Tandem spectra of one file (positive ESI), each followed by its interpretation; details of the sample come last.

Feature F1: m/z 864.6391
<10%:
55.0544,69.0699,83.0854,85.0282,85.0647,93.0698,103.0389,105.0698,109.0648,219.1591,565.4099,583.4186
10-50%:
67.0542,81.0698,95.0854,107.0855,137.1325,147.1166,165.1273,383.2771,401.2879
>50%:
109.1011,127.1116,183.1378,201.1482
C46H90NO13+; most likely C46H86O13 as [M+NH4]+. No structure assigned. Retention 529 s.
Peak formulas, by exact mass: 67.0542: C5H7+ | 81.0698: C6H9+ | 85.0282: C4H5O2+ | 85.0647: C5H9O+ | 95.0854: C7H11+ | 105.0698: C8H9+ | 107.0855: C8H11+ | 109.1011: C8H13+ | 127.1116: C8H15O+ | 137.1325: C10H17+ | 147.1166: C11H15+ | 165.1273: C11H17O+ | 183.1378: C11H19O2+ | 201.1482: C11H21O3+ | 219.1591: C11H23O4+ | 401.2879: C22H41O6+

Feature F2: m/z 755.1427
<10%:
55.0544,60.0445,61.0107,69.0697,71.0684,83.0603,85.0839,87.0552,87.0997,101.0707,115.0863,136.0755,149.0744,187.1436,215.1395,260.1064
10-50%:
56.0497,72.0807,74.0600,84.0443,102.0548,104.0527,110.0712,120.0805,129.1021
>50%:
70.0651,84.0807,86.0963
Formula only (level 4): C22H34N4O23S, [M+H]+. Retention 285 s.
Peak formulas, by exact mass: 55.0544: C4H7+ | 56.0497: C3H6N+ | 60.0445: C2H6NO+ | 61.0107: C2H5S+ | 69.0697: C5H9+ | 70.0651: C4H8N+ | 72.0807: C4H10N+ | 74.0600: C3H8NO+ | 83.0603: C4H7N2+ | 84.0443: C4H6NO+ | 84.0807: C5H10N+ | 86.0963: C5H12N+ | 87.0552: C3H7N2O+ | 101.0707: C4H9N2O+ | 102.0548: C4H8NO2+ | 104.0527: C4H10NS+ | 110.0712: C5H8N3+ | 115.0863: C5H11N2O+ | 120.0805: C8H10N+ | 129.1021: C6H13N2O+ | 136.0755: C8H10NO+ | 149.0744: C5H13N2OS+ | 187.1436: C9H19N2O2+

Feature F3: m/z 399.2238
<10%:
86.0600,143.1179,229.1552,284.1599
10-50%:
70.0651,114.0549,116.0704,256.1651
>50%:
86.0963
C18H31N4O6+; most likely C18H30N4O6 as [M+H]+. No structure assigned. Likely class: Polypeptides. Retention 248 s.
Peak formulas, by exact mass: 70.0651: C4H8N+ | 86.0963: C5H12N+ | 114.0549: C5H8NO2+ | 116.0704: C5H10NO2+ | 229.1552: C11H21N2O3+ | 256.1651: C12H22N3O3+ | 284.1599: C13H22N3O4+

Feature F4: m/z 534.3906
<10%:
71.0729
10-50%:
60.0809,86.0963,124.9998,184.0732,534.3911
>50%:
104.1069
The ion is C28H57NO6P+. Retention 480 s.
Peak formulas, by exact mass: 60.0809: C3H10N+ | 86.0963: C5H12N+ | 104.1069: C5H14NO+ | 124.9998: C2H6O4P+ | 184.0732: C5H15NO4P+ | 534.3911: C28H57NO6P+ precursor

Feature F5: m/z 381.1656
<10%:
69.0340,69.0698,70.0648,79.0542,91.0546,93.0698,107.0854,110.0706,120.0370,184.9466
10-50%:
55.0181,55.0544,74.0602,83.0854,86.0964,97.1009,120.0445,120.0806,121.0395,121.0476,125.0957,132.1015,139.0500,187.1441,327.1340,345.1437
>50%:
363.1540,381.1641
Ion formula probably C18H25N2O7+. Retention 245 s.
Peak formulas, by exact mass: 55.0181: C3H3O+ | 55.0544: C4H7+ | 69.0340: C4H5O+ | 69.0698: C5H9+ | 70.0648: C4H8N+ | 74.0602: C3H8NO+ | 79.0542: C6H7+ | 83.0854: C6H11+ | 86.0964: C5H12N+ | 91.0546: C7H7+ | 93.0698: C7H9+ | 97.1009: C7H13+ | 107.0854: C8H11+ | 120.0445: C7H6NO+ | 120.0806: C8H10N+ | 121.0395: C6H5N2O+ | 125.0957: C8H13O+ | 132.1015: C6H14NO2+ | 139.0500: C6H7N2O2+ | 187.1441: C9H19N2O2+ | 327.1340: C18H19N2O4+ loss of 3 H2O | 345.1437: C18H21N2O5+ loss of 2 H2O | 363.1540: C18H23N2O6+ loss of H2O | 381.1641: C18H25N2O7+ precursor

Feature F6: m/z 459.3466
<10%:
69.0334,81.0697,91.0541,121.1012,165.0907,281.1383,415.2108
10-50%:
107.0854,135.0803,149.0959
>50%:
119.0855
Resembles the [M+H-2H2O]+ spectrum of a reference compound (CCC1C(O)C2C(CC(O)C3(C)C(C(C)CC(C)C(=O)O)CCC23)C2(C)CCC(O)CC12, m/z 415.3207); the precursor differs by +C2H4O. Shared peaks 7, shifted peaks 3. That gives C29H47O4+. The link is tentative. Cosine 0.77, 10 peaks. Retention 408 s.
Peak formulas, by exact mass: 69.0334: C4H5O+ | 91.0541: C7H7+ | 107.0854: C8H11+ | 119.0855: C9H11+ | 135.0803: C9H11O+ | 149.0959: C10H13O+

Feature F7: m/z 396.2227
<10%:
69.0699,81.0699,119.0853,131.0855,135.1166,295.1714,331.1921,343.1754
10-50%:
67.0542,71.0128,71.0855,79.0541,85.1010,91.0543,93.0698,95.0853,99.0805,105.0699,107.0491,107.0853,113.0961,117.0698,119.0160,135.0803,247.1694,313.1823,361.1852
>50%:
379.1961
Best formula C17H30O9 as [M+NH4]+; not identified further. Retention 381 s.
Peak formulas, by exact mass: 67.0542: C5H7+ | 69.0699: C5H9+ | 71.0128: C3H3O2+ | 71.0855: C5H11+ | 79.0541: C6H7+ | 81.0699: C6H9+ | 85.1010: C6H13+ | 91.0543: C7H7+ | 93.0698: C7H9+ | 95.0853: C7H11+ | 99.0805: C6H11O+ | 105.0699: C8H9+ | 107.0491: C7H7O+ | 107.0853: C8H11+ | 113.0961: C7H13O+ | 117.0698: C9H9+ | 119.0853: C9H11+ | 131.0855: C10H11+ | 135.0803: C9H11O+ | 135.1166: C10H15+ | 247.1694: C16H23O2+ | 343.1754: C17H27O7+ loss of 2 H2O + NH3 | 361.1852: C17H29O8+ loss of H2O + NH3 | 379.1961: C17H31O9+ loss of NH3

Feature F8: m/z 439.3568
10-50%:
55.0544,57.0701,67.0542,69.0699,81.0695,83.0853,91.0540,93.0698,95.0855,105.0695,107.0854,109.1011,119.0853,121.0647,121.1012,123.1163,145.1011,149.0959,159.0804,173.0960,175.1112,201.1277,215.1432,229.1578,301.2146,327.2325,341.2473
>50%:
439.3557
The ion is C30H47O2+. Retention 521 s.
Peak formulas, by exact mass: 55.0544: C4H7+ | 57.0701: C4H9+ | 67.0542: C5H7+ | 69.0699: C5H9+ | 81.0695: C6H9+ | 83.0853: C6H11+ | 91.0540: C7H7+ | 93.0698: C7H9+ | 95.0855: C7H11+ | 105.0695: C8H9+ | 107.0854: C8H11+ | 109.1011: C8H13+ | 119.0853: C9H11+ | 121.0647: C8H9O+ | 121.1012: C9H13+ | 123.1163: C9H15+ | 145.1011: C11H13+ | 149.0959: C10H13O+ | 159.0804: C11H11O+ | 173.0960: C12H13O+ | 175.1112: C12H15O+ | 201.1277: C14H17O+ | 215.1432: C15H19O+ | 229.1578: C16H21O+ | 327.2325: C22H31O2+ | 341.2473: C23H33O2+ loss of C7H14 | 439.3557: C30H47O2+ precursor

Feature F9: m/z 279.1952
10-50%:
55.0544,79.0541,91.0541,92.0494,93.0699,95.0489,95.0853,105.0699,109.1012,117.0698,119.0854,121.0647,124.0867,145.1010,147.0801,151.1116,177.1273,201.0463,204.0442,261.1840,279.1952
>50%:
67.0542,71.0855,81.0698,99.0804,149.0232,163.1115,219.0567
The ion is C17H27O3+. Retention 419 s.
Peak formulas, by exact mass: 55.0544: C4H7+ | 67.0542: C5H7+ | 71.0855: C5H11+ | 79.0541: C6H7+ | 81.0698: C6H9+ | 91.0541: C7H7+ | 93.0699: C7H9+ | 95.0489: C6H7O+ | 95.0853: C7H11+ | 99.0804: C6H11O+ | 105.0699: C8H9+ | 109.1012: C8H13+ | 117.0698: C9H9+ | 119.0854: C9H11+ | 121.0647: C8H9O+ | 145.1010: C11H13+ | 147.0801: C10H11O+ | 151.1116: C10H15O+ | 163.1115: C11H15O+ | 177.1273: C12H17O+ | 261.1840: C17H25O2+ loss of H2O | 279.1952: C17H27O3+ precursor

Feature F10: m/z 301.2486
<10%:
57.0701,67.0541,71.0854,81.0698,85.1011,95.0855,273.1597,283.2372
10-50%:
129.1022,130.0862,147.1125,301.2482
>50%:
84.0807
C16H33N2O3+; most likely C16H32N2O3 as [M+H]+. No structure assigned. Retention 314 s.
Peak formulas, by exact mass: 57.0701: C4H9+ | 71.0854: C5H11+ | 81.0698: C6H9+ | 84.0807: C5H10N+ | 85.1011: C6H13+ | 95.0855: C7H11+ | 129.1022: C6H13N2O+ | 130.0862: C6H12NO2+ | 147.1125: C6H15N2O2+ | 301.2482: C16H33N2O3+ precursor
Chance of each structure for C16H32N2O3 [M+H]+: Lys-C10:0, CCCCCCCCCC(=O)NC(CCCCN)C(=O)O: 30% | something else: 70%

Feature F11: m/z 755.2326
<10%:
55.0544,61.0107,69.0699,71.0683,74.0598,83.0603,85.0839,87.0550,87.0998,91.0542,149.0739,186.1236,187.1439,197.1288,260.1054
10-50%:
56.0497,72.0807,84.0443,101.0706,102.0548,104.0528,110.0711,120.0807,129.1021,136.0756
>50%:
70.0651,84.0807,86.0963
Level 4: C25H47N4O18S2+. Retention 285 s.
Peak formulas, by exact mass: 55.0544: C4H7+ | 56.0497: C3H6N+ | 61.0107: C2H5S+ | 69.0699: C5H9+ | 70.0651: C4H8N+ | 72.0807: C4H10N+ | 74.0598: C3H8NO+ | 83.0603: C4H7N2+ | 84.0443: C4H6NO+ | 84.0807: C5H10N+ | 86.0963: C5H12N+ | 101.0706: C4H9N2O+ | 102.0548: C4H8NO2+ | 104.0528: C4H10NS+ | 110.0711: C5H8N3+ | 120.0807: C8H10N+ | 129.1021: C6H13N2O+ | 136.0756: C8H10NO+ | 149.0739: C5H13N2OS+ | 187.1439: C9H19N2O2+

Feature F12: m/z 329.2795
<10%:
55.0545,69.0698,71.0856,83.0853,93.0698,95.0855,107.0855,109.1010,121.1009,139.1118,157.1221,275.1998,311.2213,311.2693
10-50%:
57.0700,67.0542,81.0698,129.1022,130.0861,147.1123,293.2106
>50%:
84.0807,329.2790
C18H37N2O3+; most likely C18H36N2O3 as [M+H]+. No structure assigned. Retention 348 s.
Peak formulas, by exact mass: 55.0545: C4H7+ | 57.0700: C4H9+ | 67.0542: C5H7+ | 69.0698: C5H9+ | 71.0856: C5H11+ | 81.0698: C6H9+ | 83.0853: C6H11+ | 84.0807: C5H10N+ | 93.0698: C7H9+ | 95.0855: C7H11+ | 109.1010: C8H13+ | 129.1022: C6H13N2O+ | 130.0861: C6H12NO2+ | 147.1123: C6H15N2O2+ | 157.1221: C9H17O2+ | 329.2790: C18H37N2O3+ precursor
Chance of each structure for C18H36N2O3 [M+H]+: Lys-C12:0, CCCCCCCCCCCC(=O)NC(CCCCN)C(=O)O: 28% | Lauroyl Lysine, CCCCCCCCCCCC(=O)NCCCCC(N)C(=O)O: 5% | something else: 67%

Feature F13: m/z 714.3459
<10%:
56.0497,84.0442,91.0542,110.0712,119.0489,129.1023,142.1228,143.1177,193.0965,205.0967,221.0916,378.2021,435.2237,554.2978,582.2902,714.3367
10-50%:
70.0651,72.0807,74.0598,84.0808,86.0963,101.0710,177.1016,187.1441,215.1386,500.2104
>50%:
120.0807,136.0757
C34H48N7O10+; most likely C34H47N7O10 as [M+H]+. No structure assigned. Likely class: Polypeptides. Retention 251 s.
Peak formulas, by exact mass: 56.0497: C3H6N+ | 70.0651: C4H8N+ | 72.0807: C4H10N+ | 74.0598: C3H8NO+ | 84.0442: C4H6NO+ | 84.0808: C5H10N+ | 86.0963: C5H12N+ | 91.0542: C7H7+ | 101.0710: C4H9N2O+ | 110.0712: C5H8N3+ | 119.0489: C8H7O+ | 120.0807: C8H10N+ | 129.1023: C6H13N2O+ | 136.0757: C8H10NO+ | 142.1228: C8H16NO+ | 143.1177: C7H15N2O+ | 177.1016: C10H13N2O+ | 187.1441: C9H19N2O2+ | 193.0965: C10H13N2O2+ | 205.0967: C11H13N2O2+ | 215.1386: C10H19N2O3+ | 221.0916: C11H13N2O3+ | 435.2237: C21H31N4O6+ | 500.2104: C19H30N7O9+ | 554.2978: C29H40N5O6+ | 582.2902: C30H40N5O7+ | 714.3367: C34H48N7O10+ precursor
Chance of each structure for C34H47N7O10 [M+H]+: CC(C)CC(NC(=O)C(N)C(C)O)C(=O)NC(Cc1ccc(O)cc1)C(=O)NCC(=O)NC(Cc1ccccc1)C(=O)NC(CC(N)=O)C(=O)O (in silico): 17% | something else: 83%

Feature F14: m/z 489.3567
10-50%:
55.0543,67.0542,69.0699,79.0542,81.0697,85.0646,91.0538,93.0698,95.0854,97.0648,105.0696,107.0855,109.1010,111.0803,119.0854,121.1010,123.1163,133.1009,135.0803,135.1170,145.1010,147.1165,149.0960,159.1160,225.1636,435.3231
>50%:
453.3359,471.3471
The ion is C30H49O5+. Retention 386 s.
Peak formulas, by exact mass: 55.0543: C4H7+ | 67.0542: C5H7+ | 69.0699: C5H9+ | 79.0542: C6H7+ | 81.0697: C6H9+ | 85.0646: C5H9O+ | 91.0538: C7H7+ | 93.0698: C7H9+ | 95.0854: C7H11+ | 97.0648: C6H9O+ | 105.0696: C8H9+ | 107.0855: C8H11+ | 109.1010: C8H13+ | 111.0803: C7H11O+ | 119.0854: C9H11+ | 121.1010: C9H13+ | 123.1163: C9H15+ | 133.1009: C10H13+ | 135.0803: C9H11O+ | 135.1170: C10H15+ | 145.1010: C11H13+ | 147.1165: C11H15+ | 149.0960: C10H13O+ | 159.1160: C12H15+ | 225.1636: C17H21+ | 453.3359: C30H45O3+ loss of 2 H2O | 471.3471: C30H47O4+ loss of H2O

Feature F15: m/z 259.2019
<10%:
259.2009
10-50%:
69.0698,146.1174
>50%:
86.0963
C13H27N2O3+; most likely C13H26N2O3 as [M+H]+. No structure assigned. Retention 264 s.
Peak formulas, by exact mass: 69.0698: C5H9+ | 86.0963: C5H12N+ | 146.1174: C7H16NO2+ | 259.2009: C13H27N2O3+ precursor

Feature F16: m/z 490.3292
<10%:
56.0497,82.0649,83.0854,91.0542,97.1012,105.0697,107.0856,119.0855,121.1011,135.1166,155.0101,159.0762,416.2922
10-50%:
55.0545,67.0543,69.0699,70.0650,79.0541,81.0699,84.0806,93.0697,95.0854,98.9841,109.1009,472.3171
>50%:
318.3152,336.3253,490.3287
C25H49NO6P+; most likely C25H48NO6P as [M+H]+. No structure assigned. Retention 478 s.
Peak formulas, by exact mass: 55.0545: C4H7+ | 56.0497: C3H6N+ | 67.0543: C5H7+ | 69.0699: C5H9+ | 70.0650: C4H8N+ | 79.0541: C6H7+ | 81.0699: C6H9+ | 82.0649: C5H8N+ | 83.0854: C6H11+ | 84.0806: C5H10N+ | 91.0542: C7H7+ | 93.0697: C7H9+ | 95.0854: C7H11+ | 97.1012: C7H13+ | 98.9841: H4O4P+ | 105.0697: C8H9+ | 107.0856: C8H11+ | 109.1009: C8H13+ | 119.0855: C9H11+ | 121.1011: C9H13+ | 135.1166: C10H15+ | 155.0101: C3H8O5P+ | 318.3152: C22H40N+ | 336.3253: C22H42NO+ | 416.2922: C22H43NO4P+ loss of C3H6O2 | 472.3171: C25H47NO5P+ loss of H2O | 490.3287: C25H49NO6P+ precursor
Chance of each structure for C25H48NO6P [M+H]+: CCCCCC=CCC=CCC=CCCCCCCCNCCOP(=O)(O)OCC(O)CO (in silico): 6% | something else: 94%

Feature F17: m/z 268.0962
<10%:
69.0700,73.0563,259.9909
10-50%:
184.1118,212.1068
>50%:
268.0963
The ion is C16H14NO3+. Likely class: Coumarins and derivatives. May be an in-source fragment. Retention 385 s.
Peak formulas, by exact mass: 184.1118: C13H14N+ loss of C3O3 | 212.1068: C14H14NO+ loss of C2O2 | 268.0963: C16H14NO3+ precursor

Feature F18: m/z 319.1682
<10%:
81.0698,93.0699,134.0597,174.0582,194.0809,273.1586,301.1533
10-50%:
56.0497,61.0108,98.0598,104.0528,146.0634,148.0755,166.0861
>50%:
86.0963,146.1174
C14H27N2O4S+; most likely C14H26N2O4S as [M+H]+. No structure assigned. Likely class: Carboxylic acids and derivatives. Retention 310 s.
Peak formulas, by exact mass: 56.0497: C3H6N+ | 61.0108: C2H5S+ | 81.0698: C6H9+ | 86.0963: C5H12N+ | 98.0598: C5H8NO+ | 104.0528: C4H10NS+ | 146.0634: C6H12NOS+ | 146.1174: C7H16NO2+ | 148.0755: C9H10NO+ | 166.0861: C9H12NO2+ | 174.0582: C7H12NO2S+
Chance of each structure for C14H26N2O4S [M+H]+: COC(=O)C(CC(C)C)NC(=O)C(CCSC)NC(C)=O (in silico): 20% | something else: 80%

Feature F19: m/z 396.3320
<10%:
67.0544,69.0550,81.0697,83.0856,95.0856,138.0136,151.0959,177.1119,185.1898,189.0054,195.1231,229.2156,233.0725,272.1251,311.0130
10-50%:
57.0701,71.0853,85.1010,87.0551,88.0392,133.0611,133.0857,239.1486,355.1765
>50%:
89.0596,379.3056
C20H46NO6+; most likely C20H42O6 as [M+NH4]+. No structure assigned. Likely class: Organooxygen compounds. Retention 456 s.
Peak formulas, by exact mass: 57.0701: C4H9+ | 67.0544: C5H7+ | 71.0853: C5H11+ | 81.0697: C6H9+ | 83.0856: C6H11+ | 85.1010: C6H13+ | 89.0596: C4H9O2+ | 95.0856: C7H11+ | 133.0857: C6H13O3+ | 151.0959: C6H15O4+ | 177.1119: C8H17O4+ | 185.1898: C12H25O+ | 195.1231: C8H19O5+ | 239.1486: C10H23O6+ | 379.3056: C20H43O6+ loss of NH3
Chance of each structure for C20H42O6 [M+NH4]+: 2-[2-[2-[2-(2-decoxyethoxy)ethoxy]ethoxy]ethoxy]ethanol, CCCCCCCCCCOCCOCCOCCOCCOCCO: 52% | CCCCC(C)CCCCOCCOCCOCCOCCOCCO: 6% | CCCCCCC(C)CCOCCOCCOCCOCCOCCO: 5% | CC(C)CCCCCCCOCCOCCOCCOCCOCCO: 4% | CCCCCC(C)CCCOCCOCCOCCOCCOCCO: 4% | something else: 29%

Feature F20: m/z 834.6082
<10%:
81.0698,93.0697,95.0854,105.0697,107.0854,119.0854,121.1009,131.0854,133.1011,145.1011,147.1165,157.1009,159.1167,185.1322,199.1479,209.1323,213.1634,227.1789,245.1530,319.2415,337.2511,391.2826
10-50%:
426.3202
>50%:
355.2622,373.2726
The ion is C48H84NO10+. Retention 366 s.
Peak formulas, by exact mass: 81.0698: C6H9+ | 95.0854: C7H11+ | 105.0697: C8H9+ | 107.0854: C8H11+ | 119.0854: C9H11+ | 133.1011: C10H13+ | 145.1011: C11H13+ | 147.1165: C11H15+ | 159.1167: C12H15+ | 199.1479: C15H19+ | 213.1634: C16H21+ | 245.1530: C16H21O2+ | 337.2511: C24H33O+ | 355.2622: C24H35O2+ | 373.2726: C24H37O3+ | 391.2826: C24H39O4+ | 426.3202: C24H44NO5+

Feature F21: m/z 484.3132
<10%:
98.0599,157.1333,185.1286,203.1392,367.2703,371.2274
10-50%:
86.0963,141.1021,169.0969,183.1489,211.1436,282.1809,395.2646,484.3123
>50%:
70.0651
C23H42N5O6+; most likely C23H41N5O6 as [M+H]+. No structure assigned. Retention 243 s.
Peak formulas, by exact mass: 70.0651: C4H8N+ | 86.0963: C5H12N+ | 98.0599: C5H8NO+ | 141.1021: C7H13N2O+ | 157.1333: C8H17N2O+ | 169.0969: C8H13N2O2+ | 183.1489: C10H19N2O+ | 185.1286: C9H17N2O2+ | 203.1392: C9H19N2O3+ | 211.1436: C11H19N2O2+ | 282.1809: C14H24N3O3+ | 367.2703: C19H35N4O3+ | 371.2274: C17H31N4O5+ | 395.2646: C20H35N4O4+ loss of C3H7NO2 | 484.3123: C23H42N5O6+ precursor
Chance of each structure for C23H41N5O6 [M+H]+: CCC(C)C(N)C(=O)N1CCCC1C(=O)NC(C)C(=O)NC(C(=O)NC(C)C(=O)O)C(C)CC (in silico): 9% | CCC(C)C(NC(=O)C(C)NC(=O)C1CCCN1C(=O)C(N)CC(C)C)C(=O)NC(C)C(=O)O (in silico): 3% | something else: 88%

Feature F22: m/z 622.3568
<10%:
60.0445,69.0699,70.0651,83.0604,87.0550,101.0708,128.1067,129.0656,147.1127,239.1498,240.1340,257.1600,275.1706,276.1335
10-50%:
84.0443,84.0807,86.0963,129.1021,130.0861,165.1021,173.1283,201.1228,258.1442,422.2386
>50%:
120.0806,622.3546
C29H48N7O8+; most likely C29H47N7O8 as [M+H]+. No structure assigned. Likely class: Polypeptides. Retention 211 s.
Peak formulas, by exact mass: 60.0445: C2H6NO+ | 70.0651: C4H8N+ | 83.0604: C4H7N2+ | 84.0443: C4H6NO+ | 84.0807: C5H10N+ | 86.0963: C5H12N+ | 87.0550: C3H7N2O+ | 101.0708: C4H9N2O+ | 120.0806: C8H10N+ | 128.1067: C7H14NO+ | 129.1021: C6H13N2O+ | 130.0861: C6H12NO2+ | 147.1127: C6H15N2O2+ | 165.1021: C9H13N2O+ | 173.1283: C8H17N2O2+ | 201.1228: C9H17N2O3+ | 240.1340: C11H18N3O3+ | 257.1600: C11H21N4O3+ | 258.1442: C11H20N3O4+ | 275.1706: C11H23N4O4+ | 276.1335: C14H18N3O3+ | 422.2386: C20H32N5O5+ | 622.3546: C29H48N7O8+ precursor
Chance of each structure for C29H47N7O8 [M+H]+: CCC(C)C(NC(=O)C(N)CO)C(=O)NC(Cc1ccccc1)C(=O)NC(CCC(N)=O)C(=O)NC(CCCCN)C(=O)O (in silico): 19% | something else: 81%

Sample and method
Species: Mus musculus
Acquired on: Q Exactive
Title: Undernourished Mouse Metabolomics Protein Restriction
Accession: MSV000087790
